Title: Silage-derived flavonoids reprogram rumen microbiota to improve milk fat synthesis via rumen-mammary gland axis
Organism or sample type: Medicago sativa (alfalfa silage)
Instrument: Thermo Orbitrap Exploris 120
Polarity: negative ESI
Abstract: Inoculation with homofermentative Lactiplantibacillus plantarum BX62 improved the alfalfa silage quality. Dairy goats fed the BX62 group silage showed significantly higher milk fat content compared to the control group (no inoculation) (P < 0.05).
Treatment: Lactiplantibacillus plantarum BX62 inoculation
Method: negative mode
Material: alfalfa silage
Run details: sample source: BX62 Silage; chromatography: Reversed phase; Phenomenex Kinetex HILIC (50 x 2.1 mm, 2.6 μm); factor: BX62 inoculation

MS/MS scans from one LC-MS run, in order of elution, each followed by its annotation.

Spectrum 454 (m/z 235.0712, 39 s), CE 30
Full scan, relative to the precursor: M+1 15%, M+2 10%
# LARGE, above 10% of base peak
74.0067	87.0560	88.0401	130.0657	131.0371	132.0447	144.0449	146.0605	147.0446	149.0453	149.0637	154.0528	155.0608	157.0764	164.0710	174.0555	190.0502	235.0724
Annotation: Likely formula C11H12N2O4 ([M-H]-, ion C11H11N2O4-).

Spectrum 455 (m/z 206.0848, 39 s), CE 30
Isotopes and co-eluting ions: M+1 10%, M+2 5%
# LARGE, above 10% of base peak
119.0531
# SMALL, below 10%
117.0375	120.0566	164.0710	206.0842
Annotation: Likely formula C8H17NO3S ([M-H]-, ion C8H16NO3S-). Class: Carboxylic acids and derivatives.
Structure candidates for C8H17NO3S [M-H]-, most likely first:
2-amino-3-(5-hydroxypentylsulfanyl)propanoic acid, NC(CSCCCCCO)C(=O)O, p=0.06
Felinine, CC(C)(CCO)SCC(N)C(=O)O, p=0.05
other, p=0.89

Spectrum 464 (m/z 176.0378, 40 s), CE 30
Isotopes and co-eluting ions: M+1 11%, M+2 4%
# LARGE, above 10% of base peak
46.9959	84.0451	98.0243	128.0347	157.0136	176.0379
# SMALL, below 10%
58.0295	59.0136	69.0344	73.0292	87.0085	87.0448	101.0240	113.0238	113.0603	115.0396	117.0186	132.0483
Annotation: Neutral formula C6H11NO3S ([M-H]-); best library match N-formyl-l-methionine, SMILES C(CC(NC=O)C(=O)O)SC. Belongs to Organic acids and derivatives > Carboxylic acids and derivatives.

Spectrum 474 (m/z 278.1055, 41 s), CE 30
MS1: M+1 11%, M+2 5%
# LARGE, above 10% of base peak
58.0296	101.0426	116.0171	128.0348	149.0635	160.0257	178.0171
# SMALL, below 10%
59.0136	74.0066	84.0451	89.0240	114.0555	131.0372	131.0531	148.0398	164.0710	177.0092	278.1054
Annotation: Likely formula C11H21NO5S ([M-H]-, ion C11H20NO5S-). Class: Carboxylic acids and derivatives.

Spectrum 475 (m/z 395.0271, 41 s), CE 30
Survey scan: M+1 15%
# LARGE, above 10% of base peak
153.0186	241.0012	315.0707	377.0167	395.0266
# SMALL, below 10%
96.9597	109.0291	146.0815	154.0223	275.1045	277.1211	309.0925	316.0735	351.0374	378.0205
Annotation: The ion is C13H15O12S-.

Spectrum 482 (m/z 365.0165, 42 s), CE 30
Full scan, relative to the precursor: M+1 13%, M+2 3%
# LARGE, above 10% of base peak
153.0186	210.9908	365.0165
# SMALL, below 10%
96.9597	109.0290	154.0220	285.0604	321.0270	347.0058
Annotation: The ion is C12H13O11S-.

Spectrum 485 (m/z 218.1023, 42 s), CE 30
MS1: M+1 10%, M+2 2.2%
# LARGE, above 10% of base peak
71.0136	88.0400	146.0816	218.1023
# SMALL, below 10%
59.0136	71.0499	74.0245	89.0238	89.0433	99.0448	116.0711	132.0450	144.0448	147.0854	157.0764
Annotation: Level 2: pantothenic acid | C9H17NO5 | [M-H]- | CC(C)(CO)C(O)C(=O)NCCC(=O)O. Class: Organic oxygen compounds > Organooxygen compounds.

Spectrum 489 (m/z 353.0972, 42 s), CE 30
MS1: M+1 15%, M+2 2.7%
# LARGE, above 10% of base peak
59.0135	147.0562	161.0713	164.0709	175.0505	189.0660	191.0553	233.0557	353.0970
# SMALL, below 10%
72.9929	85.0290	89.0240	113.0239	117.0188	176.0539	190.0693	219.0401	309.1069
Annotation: Likely formula C15H18N2O8 ([M-H]-, ion C15H17N2O8-). Class: Diazanaphthalenes.

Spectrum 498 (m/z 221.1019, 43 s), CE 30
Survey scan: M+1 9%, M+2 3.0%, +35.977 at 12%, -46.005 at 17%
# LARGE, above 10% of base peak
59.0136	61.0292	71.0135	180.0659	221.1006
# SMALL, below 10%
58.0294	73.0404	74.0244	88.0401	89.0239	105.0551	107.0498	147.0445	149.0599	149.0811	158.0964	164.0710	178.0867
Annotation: The ion is C9H17O6-.

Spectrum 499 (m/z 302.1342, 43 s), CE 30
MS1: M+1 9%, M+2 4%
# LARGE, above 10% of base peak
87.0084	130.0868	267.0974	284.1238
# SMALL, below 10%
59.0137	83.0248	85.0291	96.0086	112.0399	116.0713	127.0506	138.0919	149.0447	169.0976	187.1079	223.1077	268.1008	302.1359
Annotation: Likely formula C12H21N3O6 ([M-H]-, ion C12H20N3O6-). Class: Polypeptides.
Structure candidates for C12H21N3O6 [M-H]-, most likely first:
Asp-Gly-Leu, CC(C)CC(NC(=O)CNC(=O)C(N)CC(=O)O)C(=O)O, p=0.18
Asp-Gly-Ile, CCC(C)C(NC(=O)CNC(=O)C(N)CC(=O)O)C(=O)O, p=0.08
other, p=0.74

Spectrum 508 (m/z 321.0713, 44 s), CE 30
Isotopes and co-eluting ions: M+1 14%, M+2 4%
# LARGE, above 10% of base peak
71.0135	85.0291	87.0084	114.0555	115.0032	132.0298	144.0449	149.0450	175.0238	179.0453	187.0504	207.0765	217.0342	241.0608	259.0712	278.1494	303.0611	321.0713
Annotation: Likely formula C14H14N2O7 ([M-H]-, ion C14H13N2O7-). Class: Carboxylic acids and derivatives.
Structure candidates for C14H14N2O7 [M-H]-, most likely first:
O=C(O)CC(NC(=O)CC1(O)C(=O)Nc2ccccc21)C(=O)O, p=0.49
other, p=0.51

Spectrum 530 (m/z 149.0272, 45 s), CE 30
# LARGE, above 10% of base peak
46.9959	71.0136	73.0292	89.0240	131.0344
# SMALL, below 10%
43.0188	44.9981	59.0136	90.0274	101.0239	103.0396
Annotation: Likely formula C5H10O3S ([M-H]-, ion C5H9O3S-).

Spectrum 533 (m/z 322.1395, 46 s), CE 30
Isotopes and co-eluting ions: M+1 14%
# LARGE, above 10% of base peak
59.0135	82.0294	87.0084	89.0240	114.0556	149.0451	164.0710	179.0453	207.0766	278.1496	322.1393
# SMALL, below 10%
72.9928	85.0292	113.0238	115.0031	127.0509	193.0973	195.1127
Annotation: The ion is C15H20N3O5-.

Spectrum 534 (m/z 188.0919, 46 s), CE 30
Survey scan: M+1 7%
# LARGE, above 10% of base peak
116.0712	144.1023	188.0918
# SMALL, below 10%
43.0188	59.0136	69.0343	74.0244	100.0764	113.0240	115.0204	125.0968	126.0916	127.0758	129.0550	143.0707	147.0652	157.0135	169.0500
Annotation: The ion is C8H14NO4-. Class: Carboxylic acids and derivatives.

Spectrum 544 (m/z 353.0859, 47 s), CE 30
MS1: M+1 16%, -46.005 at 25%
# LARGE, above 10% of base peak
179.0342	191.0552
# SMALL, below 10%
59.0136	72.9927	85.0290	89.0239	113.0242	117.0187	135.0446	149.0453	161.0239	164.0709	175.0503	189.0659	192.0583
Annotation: [M-H]- of C16H18O9. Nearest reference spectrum Chlorogenic Acid, O=C(C=Cc1ccc(O)c(O)c1)OC1CC(O)(C(=O)O)CC(O)C1O; the fit is partial, so an isomer is as likely. (Organooxygen compounds)

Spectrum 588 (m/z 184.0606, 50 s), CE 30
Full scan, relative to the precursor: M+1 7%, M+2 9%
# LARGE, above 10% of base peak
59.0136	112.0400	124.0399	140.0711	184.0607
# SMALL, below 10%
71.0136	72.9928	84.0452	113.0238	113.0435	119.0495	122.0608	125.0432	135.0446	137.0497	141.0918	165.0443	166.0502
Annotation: The ion is C8H10NO4-.

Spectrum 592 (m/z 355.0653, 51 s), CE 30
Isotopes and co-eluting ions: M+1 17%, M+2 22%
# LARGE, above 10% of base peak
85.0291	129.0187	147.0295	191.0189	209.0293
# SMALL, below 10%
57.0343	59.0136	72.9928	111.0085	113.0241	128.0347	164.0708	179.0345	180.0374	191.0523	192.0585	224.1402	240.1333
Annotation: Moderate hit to Coumaroyl + C6H9O8, O=C(C=Cc1ccc(O)cc1)OC(C(=O)O)C(O)C(O)C(O)C(=O)O; C15H16O10 as [M-H]-. The formula is firmer than the structure. Compound class: Organic oxygen compounds > Organooxygen compounds.

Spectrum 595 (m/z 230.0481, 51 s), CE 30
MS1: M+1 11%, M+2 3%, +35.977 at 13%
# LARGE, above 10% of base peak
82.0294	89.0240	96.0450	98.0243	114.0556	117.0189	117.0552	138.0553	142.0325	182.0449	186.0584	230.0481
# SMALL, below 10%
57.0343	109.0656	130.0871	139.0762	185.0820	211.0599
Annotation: The ion is C9H12NO4S-.

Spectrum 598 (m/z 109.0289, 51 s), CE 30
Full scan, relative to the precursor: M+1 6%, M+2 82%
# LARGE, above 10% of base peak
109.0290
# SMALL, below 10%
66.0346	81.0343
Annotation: Likely formula C6H6O2 ([M-H]-, ion C6H5O2-).
Structure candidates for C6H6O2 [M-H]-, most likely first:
Catechol, Oc1ccccc1O, p=0.36
Hydroquinone, Oc1ccc(O)cc1, p=0.08
2-hydroxy-3-methylcyclopenta-2,4-dien-1-one, CC1=C(O)C(=O)C=C1, p=0.05
other, p=0.51

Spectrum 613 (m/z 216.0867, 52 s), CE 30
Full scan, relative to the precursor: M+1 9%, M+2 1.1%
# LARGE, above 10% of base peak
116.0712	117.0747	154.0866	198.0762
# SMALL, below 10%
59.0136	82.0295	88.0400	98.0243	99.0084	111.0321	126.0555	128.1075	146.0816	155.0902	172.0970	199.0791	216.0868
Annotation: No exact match. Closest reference: 2-(3-carboxypropanoylamino)-3-methylpentanoic acid, CCC(C)C(N=C(O)CCC(=O)O)C(=O)O ([M-H]- 230.1034), shifted by -14.0157 (-CH2). That gives C9H15NO5 ([M-H]-). Suggests one CH2 fewer (demethylated form or lower homolog). The formula is firmer than the structure.

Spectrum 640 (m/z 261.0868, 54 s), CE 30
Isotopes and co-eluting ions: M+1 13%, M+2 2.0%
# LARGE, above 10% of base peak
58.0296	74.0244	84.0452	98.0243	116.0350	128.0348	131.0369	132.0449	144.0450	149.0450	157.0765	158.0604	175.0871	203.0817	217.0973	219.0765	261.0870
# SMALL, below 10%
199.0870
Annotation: The ion is C13H13N2O4-.

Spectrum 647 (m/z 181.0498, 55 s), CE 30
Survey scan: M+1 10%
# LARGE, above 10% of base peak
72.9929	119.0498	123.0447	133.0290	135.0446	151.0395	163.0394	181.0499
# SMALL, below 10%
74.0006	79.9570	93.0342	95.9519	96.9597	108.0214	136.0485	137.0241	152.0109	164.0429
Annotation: Tentative: Hydroxyphenyllactic acid (C9H10O4, [M-H]-), O=C(O)C(O)Cc1ccc(O)cc1, or a close isomer. Ambiguous: 4-Hydroxyphenyllactic acid (CC(O)(C(=O)O)c1ccc(O)cc1) fits too. Belongs to Phenylpropanoic acids.

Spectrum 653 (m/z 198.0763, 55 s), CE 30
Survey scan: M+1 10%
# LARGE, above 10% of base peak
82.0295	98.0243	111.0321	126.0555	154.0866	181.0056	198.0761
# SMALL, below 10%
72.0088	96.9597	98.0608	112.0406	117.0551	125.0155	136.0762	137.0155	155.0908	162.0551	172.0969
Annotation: The ion is C9H12NO4-.

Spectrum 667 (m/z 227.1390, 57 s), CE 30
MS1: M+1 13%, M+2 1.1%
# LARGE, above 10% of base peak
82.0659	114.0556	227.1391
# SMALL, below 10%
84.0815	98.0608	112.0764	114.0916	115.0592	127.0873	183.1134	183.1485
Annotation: The ion is C11H19N2O3-. Class: Carboxylic acids and derivatives.

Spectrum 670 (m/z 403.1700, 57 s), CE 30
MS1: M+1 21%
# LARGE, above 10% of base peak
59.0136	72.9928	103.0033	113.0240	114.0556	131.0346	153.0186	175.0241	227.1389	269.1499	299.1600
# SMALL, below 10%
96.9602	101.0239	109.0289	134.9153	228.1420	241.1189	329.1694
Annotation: Formula C17H28N2O9 ([M-H]-), rings plus double bonds: 5. No structure assigned.

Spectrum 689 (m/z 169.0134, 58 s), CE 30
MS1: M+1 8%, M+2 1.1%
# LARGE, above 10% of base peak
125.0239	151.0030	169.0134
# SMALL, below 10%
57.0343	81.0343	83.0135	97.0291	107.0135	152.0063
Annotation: Likely formula C7H6O5 ([M-H]-, ion C7H5O5-). Class: Benzene and substituted derivatives.
Structure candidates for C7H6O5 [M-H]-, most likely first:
Phloroglucinol carboxylic acid, O=C(O)c1c(O)cc(O)cc1O, p=0.47
7-oxabicyclo[4.2.0]octa-1(6),2,4-triene-4,5,8,8-tetrol, Oc1ccc2c(c1O)OC2(O)O, p=0.12
2,3,6-trihydroxybenzoic acid, O=C(O)c1c(O)ccc(O)c1O, p=0.09
1,3-benzodioxole-2,2,5-triol, Oc1ccc2c(c1)OC(O)(O)O2, p=0.03
other, p=0.29

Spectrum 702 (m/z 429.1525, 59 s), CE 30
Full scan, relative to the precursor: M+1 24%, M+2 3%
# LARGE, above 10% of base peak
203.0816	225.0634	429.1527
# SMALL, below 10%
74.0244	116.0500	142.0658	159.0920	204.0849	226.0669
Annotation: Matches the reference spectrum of Tryptophan. Formula C11H12N2O2, ion [2M+Na-2H]-, structure NC(Cc1c[nH]c2ccccc12)C(=O)O. Belongs to Organoheterocyclic compounds / Indoles and derivatives.

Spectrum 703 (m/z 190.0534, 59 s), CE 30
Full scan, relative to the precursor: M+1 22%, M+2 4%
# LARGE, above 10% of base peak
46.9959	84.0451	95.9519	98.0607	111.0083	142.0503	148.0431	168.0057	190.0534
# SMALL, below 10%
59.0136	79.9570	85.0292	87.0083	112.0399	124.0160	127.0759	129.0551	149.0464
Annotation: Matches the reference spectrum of N-acetyl-dl-methionine. Formula C7H13NO3S, ion [M-H]-, structure CSCCC(NC(C)=O)C(=O)O. (Organic acids and derivatives > Carboxylic acids and derivatives)

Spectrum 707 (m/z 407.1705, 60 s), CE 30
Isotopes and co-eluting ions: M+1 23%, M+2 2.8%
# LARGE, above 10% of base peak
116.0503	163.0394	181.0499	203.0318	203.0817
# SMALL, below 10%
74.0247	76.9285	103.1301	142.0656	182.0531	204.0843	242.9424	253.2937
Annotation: The ion is C22H23N4O4-. Class: Indoles and derivatives. Another ion of the same compound would help confirm this.
